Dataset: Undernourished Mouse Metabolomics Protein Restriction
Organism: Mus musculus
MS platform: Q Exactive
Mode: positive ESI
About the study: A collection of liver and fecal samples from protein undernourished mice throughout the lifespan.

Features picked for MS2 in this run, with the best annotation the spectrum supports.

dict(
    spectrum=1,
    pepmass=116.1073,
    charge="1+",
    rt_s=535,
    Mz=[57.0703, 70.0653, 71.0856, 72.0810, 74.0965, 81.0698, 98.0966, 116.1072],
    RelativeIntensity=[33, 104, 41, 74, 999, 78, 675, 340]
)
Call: Ion formula C6H14NO+; adduct and structure open. Confidence 1.00.
Fragment ions: 70.0653: C4H8N+ (loss of C2H6O); 71.0856: C5H11+ (loss of CH3NO); 72.0810: C4H10N+ (loss of C2H4O); 74.0965: C4H12N+ (loss of C2H2O); 81.0698: C6H9+ (loss of H2O + NH3); 98.0966: C6H12N+ (loss of H2O); 116.1072: C6H14NO+ (precursor)

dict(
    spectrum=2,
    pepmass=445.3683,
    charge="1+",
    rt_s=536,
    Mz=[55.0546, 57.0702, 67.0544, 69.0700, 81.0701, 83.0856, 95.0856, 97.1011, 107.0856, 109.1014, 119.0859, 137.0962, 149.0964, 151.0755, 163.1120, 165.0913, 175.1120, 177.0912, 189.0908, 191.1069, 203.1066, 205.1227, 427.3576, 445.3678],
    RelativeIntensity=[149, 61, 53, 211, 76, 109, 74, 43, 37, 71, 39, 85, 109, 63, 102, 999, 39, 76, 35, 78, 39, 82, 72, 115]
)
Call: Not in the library, but it fragments like alpha-TOCHOPHERYL ACETATE (CC(=O)Oc1c(C)c(C)c2c(c1C)CCC(C)(CCCC(C)CCCC(C)CCCC(C)C)O2) offset by -28.0313 = -C2H4. Ion C29H49O3+, neutral C29H48O3. Treat the relationship as a lead only.
Fragment ions: 55.0546: C4H7+; 57.0702: C4H9+; 67.0544: C5H7+; 69.0700: C5H9+; 81.0701: C6H9+; 83.0856: C6H11+; 95.0856: C7H11+; 97.1011: C7H13+; 107.0856: C8H11+; 109.1014: C8H13+; 119.0859: C9H11+; 137.0962: C9H13O+; 149.0964: C10H13O+; 165.0913: C10H13O2+; 445.3678: C29H49O3+ (precursor)

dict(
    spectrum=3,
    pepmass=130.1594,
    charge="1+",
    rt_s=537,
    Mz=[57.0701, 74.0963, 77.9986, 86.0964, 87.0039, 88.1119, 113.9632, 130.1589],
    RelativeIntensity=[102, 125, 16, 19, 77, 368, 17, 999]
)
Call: Ion formula C8H20N+; adduct and structure open. Confidence 1.00.
Fragment ions: 57.0701: C4H9+ (loss of C4H11N); 74.0963: C4H12N+ (loss of C4H8); 86.0964: C5H12N+ (loss of C3H8); 88.1119: C5H14N+ (loss of C3H6); 130.1589: C8H20N+ (precursor)

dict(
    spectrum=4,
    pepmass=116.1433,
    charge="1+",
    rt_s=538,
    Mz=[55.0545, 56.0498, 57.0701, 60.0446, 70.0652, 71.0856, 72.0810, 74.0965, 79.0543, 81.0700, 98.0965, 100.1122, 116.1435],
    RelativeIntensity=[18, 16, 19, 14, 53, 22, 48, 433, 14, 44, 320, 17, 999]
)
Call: Ion C7H18N+, likely [M+H]+ of C7H17N; structure open. Likely class: Organonitrogen compounds. Confidence 0.99.
Possible structures for C7H17N [M+H]+ (probability): N,N-diethylpropan-2-amine, CCN(CC)C(C)C: 10%; CCCN(CC)CC: 6%; none of these: 84%
Fragment ions: 55.0545: C4H7+ (loss of C3H11N); 57.0701: C4H9+ (loss of C3H9N); 71.0856: C5H11+ (loss of C2H7N); 72.0810: C4H10N+ (loss of C3H8); 74.0965: C4H12N+ (loss of C3H6); 116.1435: C7H18N+ (precursor)

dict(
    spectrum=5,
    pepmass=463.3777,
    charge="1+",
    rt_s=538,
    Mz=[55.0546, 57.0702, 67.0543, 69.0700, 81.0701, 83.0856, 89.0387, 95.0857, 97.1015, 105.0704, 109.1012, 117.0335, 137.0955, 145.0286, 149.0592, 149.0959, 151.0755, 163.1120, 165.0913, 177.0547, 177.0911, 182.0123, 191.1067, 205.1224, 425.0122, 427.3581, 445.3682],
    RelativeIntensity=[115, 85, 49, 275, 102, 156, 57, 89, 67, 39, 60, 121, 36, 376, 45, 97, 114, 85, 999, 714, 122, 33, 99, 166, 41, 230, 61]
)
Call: Ion C29H51O4+, likely [M+H]+ of C29H50O4; structure open. Confidence 0.97.
Possible structures for C29H50O4 [M+H]+ (probability): Cc1c(C)c2c(c(C)c1O)CCC(C)(CCCC(C)CCCC(C)(O)CCCC(C)(C)O)O2: 17%; CC1=C(C)C(=O)C(CCC(C)(O)CCCC(C)CCCC(C)CCCC(C)CO)=C(C)C1=O: 5%; Cc1c(C)c2c(c(C)c1O)CCC(C)(CCCC(C)CC(O)CC(C)CCCC(C)(C)O)O2: 5%; none of these: 73%
Fragment ions: 55.0546: C4H7+; 57.0702: C4H9+; 67.0543: C5H7+; 69.0700: C5H9+; 81.0701: C6H9+; 83.0856: C6H11+; 89.0387: C7H5+; 95.0857: C7H11+; 97.1015: C7H13+; 109.1012: C8H13+; 117.0335: C8H5O+; 145.0286: C9H5O2+; 149.0592: C9H9O2+; 149.0959: C10H13O+; 151.0755: C9H11O2+; 163.1120: C11H15O+; 165.0913: C10H13O2+; 177.0547: C10H9O3+; 177.0911: C11H13O2+; 191.1067: C12H15O2+; 205.1224: C13H17O2+; 427.3581: C29H47O2+ (loss of 2 H2O); 445.3682: C29H49O3+ (loss of H2O)

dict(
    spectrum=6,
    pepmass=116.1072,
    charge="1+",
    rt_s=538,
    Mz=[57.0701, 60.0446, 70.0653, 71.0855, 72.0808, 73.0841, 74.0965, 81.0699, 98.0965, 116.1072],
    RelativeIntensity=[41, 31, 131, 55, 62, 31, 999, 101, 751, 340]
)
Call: Ion formula C6H14NO+; adduct and structure open. Confidence 1.00.
Fragment ions: 57.0701: C4H9+ (loss of C2H5NO); 70.0653: C4H8N+ (loss of C2H6O); 71.0855: C5H11+ (loss of CH3NO); 72.0808: C4H10N+ (loss of C2H4O); 74.0965: C4H12N+ (loss of C2H2O); 81.0699: C6H9+ (loss of H2O + NH3); 98.0965: C6H12N+ (loss of H2O); 116.1072: C6H14NO+ (precursor)

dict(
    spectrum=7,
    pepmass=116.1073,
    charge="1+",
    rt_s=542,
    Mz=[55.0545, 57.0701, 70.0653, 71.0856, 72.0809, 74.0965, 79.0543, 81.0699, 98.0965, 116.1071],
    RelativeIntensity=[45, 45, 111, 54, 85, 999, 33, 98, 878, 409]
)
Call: Ion formula C6H14NO+; adduct and structure open. Confidence 1.00.
Fragment ions: 55.0545: C4H7+ (loss of C2H7NO); 57.0701: C4H9+ (loss of C2H5NO); 70.0653: C4H8N+ (loss of C2H6O); 71.0856: C5H11+ (loss of CH3NO); 72.0809: C4H10N+ (loss of C2H4O); 74.0965: C4H12N+ (loss of C2H2O); 81.0699: C6H9+ (loss of H2O + NH3); 98.0965: C6H12N+ (loss of H2O); 116.1071: C6H14NO+ (precursor)

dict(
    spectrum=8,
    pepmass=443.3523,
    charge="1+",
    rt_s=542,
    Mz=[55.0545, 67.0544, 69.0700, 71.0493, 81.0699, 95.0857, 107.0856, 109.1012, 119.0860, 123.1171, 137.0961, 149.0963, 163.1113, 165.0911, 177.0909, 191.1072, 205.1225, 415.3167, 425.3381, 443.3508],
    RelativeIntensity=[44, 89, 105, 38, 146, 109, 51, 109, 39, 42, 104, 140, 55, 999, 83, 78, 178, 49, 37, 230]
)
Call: Ion formula C29H47O3+; adduct and structure open. Confidence 1.00.
Fragment ions: 55.0545: C4H7+; 67.0544: C5H7+; 69.0700: C5H9+; 81.0699: C6H9+; 95.0857: C7H11+; 107.0856: C8H11+; 109.1012: C8H13+; 123.1171: C9H15+; 137.0961: C9H13O+; 149.0963: C10H13O+; 163.1113: C11H15O+; 165.0911: C10H13O2+; 177.0909: C11H13O2+; 191.1072: C12H15O2+; 205.1225: C13H17O2+; 443.3508: C29H47O3+ (precursor)

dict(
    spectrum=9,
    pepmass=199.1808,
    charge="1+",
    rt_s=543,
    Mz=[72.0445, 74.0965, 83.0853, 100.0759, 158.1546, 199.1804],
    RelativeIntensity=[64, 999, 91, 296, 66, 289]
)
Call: Ion C11H23N2O+, likely [M+H]+ of C11H22N2O; structure open. Confidence 0.96.
Possible structures for C11H22N2O [M+H]+ (probability): 3-cyclohexyl-1,1-diethylurea, CCN(CC)C(=O)NC1CCCCC1: 20%; none of these: 80%
Fragment ions: 72.0445: C3H6NO+; 74.0965: C4H12N+; 83.0853: C6H11+; 100.0759: C5H10NO+ (loss of C6H13N); 158.1546: C9H20NO+ (loss of C2H3N); 199.1804: C11H23N2O+ (precursor)

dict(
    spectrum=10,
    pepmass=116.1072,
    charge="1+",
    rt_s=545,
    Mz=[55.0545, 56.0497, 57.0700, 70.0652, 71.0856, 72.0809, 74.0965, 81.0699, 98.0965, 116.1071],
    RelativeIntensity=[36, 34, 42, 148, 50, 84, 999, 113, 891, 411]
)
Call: Ion formula C6H14NO+; adduct and structure open. Confidence 1.00.
Fragment ions: 57.0700: C4H9+ (loss of C2H5NO); 70.0652: C4H8N+ (loss of C2H6O); 71.0856: C5H11+ (loss of CH3NO); 72.0809: C4H10N+ (loss of C2H4O); 74.0965: C4H12N+ (loss of C2H2O); 81.0699: C6H9+ (loss of H2O + NH3); 98.0965: C6H12N+ (loss of H2O); 116.1071: C6H14NO+ (precursor)

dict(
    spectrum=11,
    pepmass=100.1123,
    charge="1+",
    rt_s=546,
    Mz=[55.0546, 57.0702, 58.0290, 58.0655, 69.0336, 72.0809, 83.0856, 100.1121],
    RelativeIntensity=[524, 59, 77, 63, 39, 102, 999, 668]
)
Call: Ion formula C6H14N+; adduct and structure open. Confidence 1.00.
Fragment ions: 55.0546: C4H7+ (loss of C2H7N); 57.0702: C4H9+ (loss of C2H5N); 58.0655: C3H8N+ (loss of C3H6); 72.0809: C4H10N+ (loss of C2H4); 83.0856: C6H11+ (loss of NH3); 100.1121: C6H14N+ (precursor)

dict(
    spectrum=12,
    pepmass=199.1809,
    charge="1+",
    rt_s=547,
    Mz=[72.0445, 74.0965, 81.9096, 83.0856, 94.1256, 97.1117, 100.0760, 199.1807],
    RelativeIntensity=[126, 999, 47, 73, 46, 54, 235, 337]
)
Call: Ion C11H23N2O+, likely [M+H]+ of C11H22N2O; structure open. Confidence 0.95.
Possible structures for C11H22N2O [M+H]+ (probability): 3-cyclohexyl-1,1-diethylurea, CCN(CC)C(=O)NC1CCCCC1: 20%; none of these: 80%
Fragment ions: 72.0445: C3H6NO+; 74.0965: C4H12N+; 83.0856: C6H11+; 100.0760: C5H10NO+ (loss of C6H13N); 199.1807: C11H23N2O+ (precursor)

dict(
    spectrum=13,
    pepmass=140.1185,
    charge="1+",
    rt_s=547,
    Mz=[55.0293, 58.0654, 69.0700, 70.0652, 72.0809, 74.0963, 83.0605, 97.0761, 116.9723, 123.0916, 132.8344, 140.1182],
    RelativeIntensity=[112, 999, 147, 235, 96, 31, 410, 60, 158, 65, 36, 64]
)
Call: Ion C7H14N3+, likely [M+H]+ of C7H13N3; structure open. Confidence 0.95.
Possible structures for C7H13N3 [M+H]+ (probability): Triazabicyclodecene, C1CN=C2NCCCN2C1: 23%; none of these: 77%
Fragment ions: 55.0293: C2H3N2+ (loss of C5H11N); 58.0654: C3H8N+ (loss of C4H6N2); 69.0700: C5H9+ (loss of C2H5N3); 70.0652: C4H8N+ (loss of C3H6N2); 72.0809: C4H10N+ (loss of C3H4N2); 83.0605: C4H7N2+ (loss of C3H7N); 97.0761: C5H9N2+ (loss of C2H5N); 123.0916: C7H11N2+ (loss of NH3); 140.1182: C7H14N3+ (precursor)

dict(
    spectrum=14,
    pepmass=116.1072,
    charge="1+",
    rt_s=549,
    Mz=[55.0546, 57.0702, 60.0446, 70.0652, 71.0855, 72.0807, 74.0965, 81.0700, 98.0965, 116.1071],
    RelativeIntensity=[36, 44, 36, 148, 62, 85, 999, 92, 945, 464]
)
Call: Ion formula C6H14NO+; adduct and structure open. Confidence 1.00.
Fragment ions: 57.0702: C4H9+ (loss of C2H5NO); 70.0652: C4H8N+ (loss of C2H6O); 71.0855: C5H11+ (loss of CH3NO); 72.0807: C4H10N+ (loss of C2H4O); 74.0965: C4H12N+ (loss of C2H2O); 81.0700: C6H9+ (loss of H2O + NH3); 98.0965: C6H12N+ (loss of H2O); 116.1071: C6H14NO+ (precursor)

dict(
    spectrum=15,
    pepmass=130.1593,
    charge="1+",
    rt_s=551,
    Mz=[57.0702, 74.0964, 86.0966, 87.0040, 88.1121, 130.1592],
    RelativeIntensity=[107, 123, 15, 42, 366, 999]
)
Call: Ion formula C8H20N+; adduct and structure open. Likely class: Organonitrogen compounds. Confidence 1.00.
Fragment ions: 57.0702: C4H9+ (loss of C4H11N); 74.0964: C4H12N+ (loss of C4H8); 86.0966: C5H12N+ (loss of C3H8); 88.1121: C5H14N+ (loss of C3H6); 130.1592: C8H20N+ (precursor)

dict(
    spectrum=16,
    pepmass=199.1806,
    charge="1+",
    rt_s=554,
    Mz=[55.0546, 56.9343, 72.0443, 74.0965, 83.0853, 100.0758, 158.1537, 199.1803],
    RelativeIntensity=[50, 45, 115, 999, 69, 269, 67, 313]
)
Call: Ion C11H23N2O+, likely [M+H]+ of C11H22N2O; structure open. Confidence 0.96.
Possible structures for C11H22N2O [M+H]+ (probability): 3-cyclohexyl-1,1-diethylurea, CCN(CC)C(=O)NC1CCCCC1: 20%; none of these: 80%
Fragment ions: 55.0546: C4H7+; 72.0443: C3H6NO+; 74.0965: C4H12N+; 83.0853: C6H11+; 100.0758: C5H10NO+ (loss of C6H13N); 158.1537: C9H20NO+ (loss of C2H3N); 199.1803: C11H23N2O+ (precursor)

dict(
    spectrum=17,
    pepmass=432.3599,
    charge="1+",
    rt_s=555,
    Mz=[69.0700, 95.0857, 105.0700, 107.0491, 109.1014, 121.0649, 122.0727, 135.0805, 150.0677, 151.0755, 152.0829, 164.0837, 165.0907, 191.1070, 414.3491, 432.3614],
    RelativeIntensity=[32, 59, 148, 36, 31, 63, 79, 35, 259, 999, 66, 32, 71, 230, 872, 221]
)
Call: Ion C26H46N3O2+; neutral C26H45N3O2, RDBE 6; structure open.
Fragment ions: 95.0857: C7H11+; 105.0700: C8H9+; 121.0649: C8H9O+; 122.0727: C6H8N3+; 150.0677: C7H8N3O+; 151.0755: C9H11O2+; 152.0829: C7H10N3O+; 191.1070: C12H15O2+; 414.3491: C26H44N3O+ (loss of H2O); 432.3614: C26H46N3O2+ (precursor)

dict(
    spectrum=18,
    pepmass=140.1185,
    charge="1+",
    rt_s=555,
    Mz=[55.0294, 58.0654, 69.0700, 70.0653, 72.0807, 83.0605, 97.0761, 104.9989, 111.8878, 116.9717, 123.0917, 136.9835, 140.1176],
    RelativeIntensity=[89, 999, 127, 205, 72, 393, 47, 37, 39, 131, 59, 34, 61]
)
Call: Ion C7H14N3+, likely [M+H]+ of C7H13N3; structure open. Confidence 0.95.
Possible structures for C7H13N3 [M+H]+ (probability): Triazabicyclodecene, C1CN=C2NCCCN2C1: 23%; none of these: 77%
Fragment ions: 55.0294: C2H3N2+ (loss of C5H11N); 58.0654: C3H8N+ (loss of C4H6N2); 69.0700: C5H9+ (loss of C2H5N3); 70.0653: C4H8N+ (loss of C3H6N2); 72.0807: C4H10N+ (loss of C3H4N2); 83.0605: C4H7N2+ (loss of C3H7N); 97.0761: C5H9N2+ (loss of C2H5N); 123.0917: C7H11N2+ (loss of NH3); 140.1176: C7H14N3+ (precursor)
